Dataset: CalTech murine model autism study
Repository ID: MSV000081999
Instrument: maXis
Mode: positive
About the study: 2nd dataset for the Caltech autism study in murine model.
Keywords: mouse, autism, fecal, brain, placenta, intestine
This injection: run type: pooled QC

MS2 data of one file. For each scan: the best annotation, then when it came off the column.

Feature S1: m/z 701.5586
124.999 | 6; 184.073 | 100 "C5H15NO4P+"; 185.077 | 6; 337.259 | 1; 701.558 | 17 "precursor"
Call: Likely formula C39H77N2O6P ([M+H]+, ion C39H78N2O6P+). Class: Sphingolipids. Estimated probability 0.99. Retention 564 s.

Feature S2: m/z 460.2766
86.097 | 30 "C5H12N+"; 110.068 | 6; 120.085 | 7; 129.066 | 6 "C5H9N2O2+"; 140.078 | 7; 169.133 | 8 "C9H17N2O+"; 196.113 | 7; 196.146 | 36;
197.127 | 24; 199.112 | 6 "C14H15O+"; 213.083 | 6 "C4H13N4O6+"; 214.156 | 72; 215.157 | 15; 218.931 | 7; 219.137 | 14 "C14H19O2+"; 224.138 | 14;
242.150 | 17 "C11H20N3O3+"; 338.204 | 13 "C12H28N5O6+"; 355.234 | 8; 435.056 | 6; 439.020 | 6; 439.516 | 6; 442.263 | 21; 443.252 | 14;
451.703 | 7; 458.160 | 11; 458.235 | 10; 460.277 | 100 "precursor"
Call: Likely formula C20H37N5O7 ([M+H]+, ion C20H38N5O7+). Estimated probability 0.94. Retention 115 s.

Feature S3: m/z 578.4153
76.022 | 6; 86.098 | 6; 103.945 | 9; 104.108 | 33; 131.002 | 6; 166.936 | 7; 184.073 | 100 "C5H15NO4P+"; 185.076 | 11;
187.067 | 6; 201.130 | 9; 258.107 | 10; 303.038 | 6; 311.179 | 9; 322.113 | 6; 353.231 | 6; 390.739 | 6;
395.339 | 6; 410.759 | 7; 423.267 | 6; 437.356 | 6; 447.232 | 6; 520.238 | 7; 524.687 | 7; 576.191 | 6;
576.323 | 19; 576.402 | 7; 576.882 | 7; 578.417 | 73 "precursor"
Call: lysophosphatidylcholine; LPC 22:1; C30H60NO7P; [M+H]+. The chain is known only by its carbons and double bonds. Retention 408 s.

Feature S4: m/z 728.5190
85.098 | 1; 86.098 | 3; 87.101 | 1; 125.003 | 2; 133.099 | 1; 146.982 | 9 "C2H5NaO4P+"; 147.987 | 1; 184.073 | 100;
185.079 | 3; 337.271 | 1; 339.231 | 1; 363.291 | 3; 523.472 | 3; 542.486 | 2; 543.485 | 1; 544.501 | 2;
545.465 | 2; 585.538 | 2; 666.475 | 3; 668.489 | 2; 669.448 | 4; 669.505 | 2; 670.443 | 2; 725.561 | 5;
726.547 | 7; 728.519 | 19 "precursor"
Call: The ion is C38H76NNaO8P+. Class: Glycerophospholipids. Another ion of the same compound would help confirm this. Estimated probability 0.98. Retention 485 s.

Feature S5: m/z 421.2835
86.102 | 2; 149.021 | 1; 163.000 | 1; 167.073 | 2; 178.064 | 1; 208.077 | 2; 209.056 | 1; 210.071 | 1;
223.085 | 13 "C14H11N2O+"; 224.074 | 2; 225.073 | 1; 235.086 | 1; 238.063 | 1; 251.002 | 2; 251.081 | 100 "C15H11N2O2+"; 252.084 | 15;
253.089 | 2; 260.111 | 2; 261.073 | 1; 291.143 | 1; 308.155 | 7; 309.159 | 8 "C19H21N2O2+"; 321.168 | 3; 336.127 | 2;
350.198 | 25 "C22H26N2O2+•"; 351.202 | 3; 403.275 | 1; 421.285 | 59 "precursor"
Call: Likely formula C27H36N2O2 ([M+H]+, ion C27H37N2O2+). Class: Anthracenes. Estimated probability 0.98. Retention 621 s.
Structure candidates for C27H36N2O2 [M+H]+, most likely first: CCCCCCCCNc1ccc(NCCCCC)c2c1C(=O)c1ccccc1C2=O (in silico): 0.12; 1-(2-ethylhexylamino)-4-(pentylamino)anthracene-9,10-dione, CCCCCNc1ccc(NCC(CC)CCCC)c2c1C(=O)c1ccccc1C2=O: 0.09; none of these: 0.79

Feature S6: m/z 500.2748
91.054 | 10 "C7H7+"; 97.066 | 4; 119.083 | 5; 131.081 | 6; 134.107 | 5; 135.117 | 9 "C10H15+"; 173.018 | 7; 185.127 | 4;
201.164 | 8 "C15H21+"; 216.033 | 4; 216.061 | 5; 231.086 | 4; 328.108 | 4; 328.261 | 8; 329.274 | 4; 337.998 | 5;
347.180 | 4; 359.174 | 5; 359.255 | 72; 360.264 | 20 "C23H36O3+•"; 366.446 | 4; 366.799 | 4; 380.702 | 5; 396.653 | 5;
457.326 | 5; 482.267 | 22 "C25H41NO6P+ loss of H2O"; 483.272 | 9; 500.280 | 100 "precursor"
Call: The ion is best explained as C25H43NO7P+. Retention 227 s.

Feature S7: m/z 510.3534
86.097 | 4 "C5H12N+"; 97.064 | 4; 104.106 | 5 "C5H14NO+"; 105.109 | 5; 125.000 | 10 "C2H6O4P+"; 164.912 | 6; 184.073 | 100 "C5H15NO4P+"; 185.075 | 5;
196.060 | 7 "C9H10NO4+"; 213.952 | 4; 228.981 | 8; 237.078 | 4; 239.091 | 5; 271.179 | 4; 285.214 | 4; 287.144 | 4;
302.880 | 5; 313.919 | 4; 338.897 | 4; 338.965 | 4; 341.231 | 5; 355.669 | 6; 461.259 | 4; 476.234 | 5;
477.209 | 4; 478.882 | 4; 507.817 | 4; 510.356 | 45 "precursor"
Call: Level 3: LPC 17:0 | C25H52NO7P | [M+H]+. Retention 286 s.

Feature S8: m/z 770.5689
95.086 | 1; 124.999 | 5 "C2H6O4P+"; 131.084 | 2; 133.100 | 3; 137.132 | 1; 184.073 | 100 "C5H15NO4P+"; 185.080 | 3; 186.077 | 3;
194.999 | 1; 203.178 | 1; 267.270 | 2; 330.276 | 4; 332.291 | 1; 341.305 | 12 "C21H41O3+"; 342.312 | 2; 388.266 | 2;
502.300 | 1; 627.535 | 29 "C41H71O4+"; 628.537 | 10; 629.549 | 37 "C41H73O4+"; 630.551 | 12; 631.556 | 4; 725.553 | 1; 766.521 | 2;
766.568 | 2; 767.578 | 4; 768.562 | 25; 770.569 | 16 "precursor"
Call: The ion is C43H81NO8P+. Class: Glycerophospholipids. Estimated probability 1.00. Retention 654 s.

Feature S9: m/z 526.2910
81.070 | 13 "C6H9+"; 91.054 | 5 "C7H7+"; 108.041 | 3; 120.967 | 4; 123.117 | 5 "C9H15+"; 131.085 | 7 "C10H11+"; 133.095 | 5; 147.117 | 5 "C11H15+";
157.102 | 3; 184.071 | 5; 333.057 | 3; 354.279 | 6 "C24H36NO+"; 355.284 | 4; 361.292 | 3; 385.230 | 5; 385.273 | 100 "C25H37O3+";
386.204 | 3; 386.275 | 20; 387.278 | 4; 452.022 | 3; 481.229 | 12; 508.280 | 18 "C27H43NO6P+ loss of H2O"; 509.292 | 8; 520.354 | 5;
521.208 | 3; 523.258 | 4; 524.277 | 27; 526.292 | 100 "precursor"
Call: The ion is C27H45NO7P+. Class: Glycerophospholipids. Estimated probability 0.94. Retention 251 s.

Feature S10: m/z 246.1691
85.028 | 20 "C4H5O2+"; 85.064 | 1 "C5H9O+"; 86.095 | 3 "C5H12N+"; 88.101 | 1; 102.032 | 1; 124.085 | 1; 130.091 | 1; 136.072 | 1;
143.863 | 1; 146.078 | 1; 148.077 | 1; 148.100 | 1; 162.028 | 1; 163.980 | 1; 179.037 | 1; 180.988 | 1;
184.074 | 1; 186.931 | 1; 187.097 | 9 "C9H15O4+ loss of C3H9N"; 190.072 | 1; 206.107 | 1; 213.138 | 1; 218.755 | 2; 227.130 | 1;
228.090 | 1; 236.042 | 1; 242.985 | 1; 246.169 | 100 "precursor"
Call: The ion is C12H24NO4+. Estimated probability 0.98. Retention 120 s.

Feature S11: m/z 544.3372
86.097 | 4 "C5H12N+"; 104.107 | 26 "C5H14NO+"; 106.046 | 2; 124.999 | 9 "C2H6O4P+"; 146.981 | 4; 147.114 | 2; 184.073 | 64 "C5H15NO4P+"; 185.075 | 3;
258.114 | 2; 337.270 | 2; 361.269 | 7; 385.271 | 2; 399.274 | 3; 483.246 | 17; 484.250 | 10; 485.261 | 2;
497.216 | 2; 499.486 | 2; 504.182 | 2; 505.227 | 2; 507.494 | 2; 510.006 | 2; 520.337 | 2; 526.324 | 2;
542.237 | 2; 542.319 | 43; 542.794 | 2; 544.337 | 100 "precursor"
Call: [M+H]+ of LPC 20:4, C28H50NO7P. Estimated probability 0.90. Retention 251 s.

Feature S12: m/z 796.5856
119.087 | 3; 125.000 | 5 "C2H6O4P+"; 146.982 | 9; 184.074 | 100 "C5H15NO4P+"; 185.078 | 10; 198.990 | 3; 267.272 | 5; 341.297 | 3;
358.306 | 3; 606.546 | 4; 607.562 | 12; 608.567 | 3; 651.537 | 5; 652.535 | 5; 653.548 | 9; 654.560 | 5;
655.564 | 52 "C43H75O4+"; 656.567 | 30; 657.574 | 6; 666.496 | 4; 725.555 | 4; 756.546 | 4; 792.489 | 3; 792.585 | 10;
793.507 | 10; 793.563 | 11; 794.603 | 20; 796.591 | 31 "precursor"
Call: The ion is C45H83NO8P+. Class: Glycerophospholipids. Estimated probability 0.96. Retention 688 s.

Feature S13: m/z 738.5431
123.118 | 2; 124.997 | 5; 135.120 | 2; 137.100 | 2; 179.103 | 2; 184.073 | 72 "C5H15NO4P+"; 185.081 | 4 "C9H13O4+"; 201.127 | 2;
237.221 | 2; 238.222 | 2; 284.202 | 2; 311.256 | 3; 360.799 | 2; 361.270 | 6; 484.326 | 2; 597.480 | 12;
598.494 | 9 "C35H69NO4P+"; 601.514 | 6; 680.463 | 2; 681.486 | 2; 682.483 | 4; 734.627 | 2; 735.360 | 2; 735.484 | 3;
735.583 | 3; 736.512 | 3; 736.661 | 2; 738.547 | 100 "precursor"
Call: ether phosphatidylcholine; PC O-34:5; C42H76NO7P; [M+H]+. Retention 630 s.

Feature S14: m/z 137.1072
83.061 | 15 "C4H7N2+ loss of C4H6"; 96.082 | 5; 109.081 | 8; 122.084 | 7 "C7H10N2+•"; 137.106 | 100 "precursor"
Call: The ion is C8H13N2+. Estimated probability 1.00. Retention 786 s.

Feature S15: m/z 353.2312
91.054 | 6 "C7H7+"; 93.069 | 7 "C7H9+"; 99.081 | 4 "C6H11O+"; 101.059 | 21 "C5H9O2+"; 105.074 | 5; 111.046 | 11; 120.981 | 4; 129.054 | 12 "C6H9O3+";
135.081 | 6 "C9H11O+"; 141.077 | 5; 147.062 | 7; 152.942 | 4; 173.141 | 5; 181.085 | 16 "C10H13O3+"; 191.142 | 9 "C13H19O+"; 221.117 | 4 "C13H17O3+";
245.191 | 4; 270.120 | 4; 271.061 | 5; 306.117 | 4; 316.070 | 4; 317.211 | 39 "C20H29O3+ loss of 2 H2O"; 318.216 | 15; 335.220 | 25 "C20H31O4+ loss of H2O";
347.936 | 5; 351.019 | 6; 351.219 | 7; 353.230 | 100 "precursor"
Call: The ion is C20H33O5+. Estimated probability 0.99. Retention 157 s.
Structure candidates, most likely first: Prostaglandin H2, CCCCCC(O)C=CC1C2CC(OO2)C1CC=CCCCC(=O)O as [M+H]+: 0.12; CC1CCC2C(C)(CO)C(O)CCC2(C)C12CCC(CO)(CC(=O)O)O2 as [M+H-H2O]+: 0.04; none of these: 0.84

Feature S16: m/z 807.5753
142.046 | 3; 185.126 | 2; 196.832 | 3; 295.088 | 3; 357.272 | 6; 412.307 | 2; 413.251 | 3; 414.303 | 3;
415.234 | 3; 415.280 | 100 "C24H40NaO4+"; 416.286 | 24; 417.293 | 7; 433.295 | 19 "C26H41O5+"; 434.301 | 5; 437.196 | 4; 438.204 | 4;
449.251 | 2; 450.272 | 6; 471.801 | 3; 477.207 | 3; 543.062 | 3; 606.546 | 3; 608.443 | 3; 608.907 | 3;
622.487 | 3; 804.268 | 4; 806.043 | 3; 807.574 | 24 "precursor"
Call: The ion is C48H80NaO8+. Class: Steroids and steroid derivatives. Estimated probability 0.97. Retention 230 s.

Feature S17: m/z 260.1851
84.082 | 1; 85.028 | 24 "C4H5O2+"; 86.034 | 1; 99.078 | 1; 112.989 | 1; 115.049 | 1; 124.991 | 1; 134.957 | 2;
145.106 | 1; 146.113 | 1; 162.070 | 2; 172.075 | 1; 182.947 | 1; 186.920 | 1; 200.069 | 1; 201.088 | 2;
201.112 | 8 "C10H17O4+ loss of C3H9N"; 203.097 | 1; 228.116 | 1; 239.011 | 1; 241.062 | 1; 241.148 | 1; 242.147 | 1; 244.004 | 2;
244.151 | 1; 250.976 | 1; 257.008 | 1; 260.185 | 100 "precursor"
Call: The ion is C13H26NO4+. Class: Fatty Acyls. Estimated probability 1.00. Retention 133 s.
